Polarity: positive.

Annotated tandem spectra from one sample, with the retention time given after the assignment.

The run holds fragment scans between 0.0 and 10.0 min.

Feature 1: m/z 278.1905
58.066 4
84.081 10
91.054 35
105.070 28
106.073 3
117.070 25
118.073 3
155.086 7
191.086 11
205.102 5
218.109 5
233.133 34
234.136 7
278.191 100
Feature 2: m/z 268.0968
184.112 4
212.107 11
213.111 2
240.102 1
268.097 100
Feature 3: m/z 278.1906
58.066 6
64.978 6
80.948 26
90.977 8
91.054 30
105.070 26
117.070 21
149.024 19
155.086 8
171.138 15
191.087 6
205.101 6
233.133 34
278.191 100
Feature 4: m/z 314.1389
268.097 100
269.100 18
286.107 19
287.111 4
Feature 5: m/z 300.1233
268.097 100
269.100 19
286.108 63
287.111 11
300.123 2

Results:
1 (278.1905): C20H23N, seen as [M+H]+. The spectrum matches Amitriptyline, CN(C)CCC=C1c2ccccc2CCc2ccccc21 (MSI level 2). RT 3.8 min.
Annotated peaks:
58.066 C3H8N+ dimethyliminium
84.081 C5H10N+
91.054 C7H7+ benzyl/tropylium
105.070 C8H9+
117.070 C9H9+
155.086 C12H11+
191.086 C15H11+ loss of C5H13N
205.102 C16H13+ (*C=C1c2ccccc2CCc2ccccc21)
218.109 C17H14+•
233.133 C18H17+ loss of C2H7N
278.191 precursor
2 (268.0968): Composition C16H14NO3+; not identified further. RT 4.6 min.
Annotated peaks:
184.112 C13H14N+ loss of C3O3
212.107 C14H14NO+ loss of C2O2
240.102 C15H14NO2+ loss of CO
268.097 precursor
Ranked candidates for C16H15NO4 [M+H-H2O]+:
Coumarin 343, O=C(O)c1cc2cc3c4c(c2oc1=O)CCCN4CCC3, p=30%
not listed, p=70%
3 (278.1906): Composition C20H24N+; not identified further. Likely class: Dibenzocycloheptenes. RT 4.1 min.
Annotated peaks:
58.066 C3H8N+
91.054 C7H7+
105.070 C8H9+
117.070 C9H9+
155.086 C12H11+
191.087 C15H11+ loss of C5H13N
205.101 C16H13+ loss of C4H11N
233.133 C18H17+ loss of C2H7N
278.191 precursor
4 (314.1389): C18H19NO4, seen as [M+H]+; assigned to Coumarin 314, CCOC(=O)c1cc2cc3c4c(c2oc1=O)CCCN4CCC3. Likely class: Coumarins and derivatives. RT 4.6 min.
Annotated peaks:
268.097 C16H14NO3+ loss of C2H6O
286.107 C16H16NO4+ loss of C2H4
Ranked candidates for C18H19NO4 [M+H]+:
Coumarin 314, CCOC(=O)c1cc2cc3c4c(c2oc1=O)CCCN4CCC3, p=94%
not listed, p=6%
5 (300.1233): Ion C17H18NO4+, likely [M+H]+ of C17H17NO4; structure open. Likely class: Coumarins and derivatives. RT 4.3 min.
Annotated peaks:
268.097 C16H14NO3+ loss of CH4O
286.108 C16H16NO4+ loss of CH2
300.123 precursor
Ranked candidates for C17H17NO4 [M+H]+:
COC(=O)c1cc2cc3c4c(c2oc1=O)CCCN4CCC3 (in silico), p=20%
not listed, p=80%
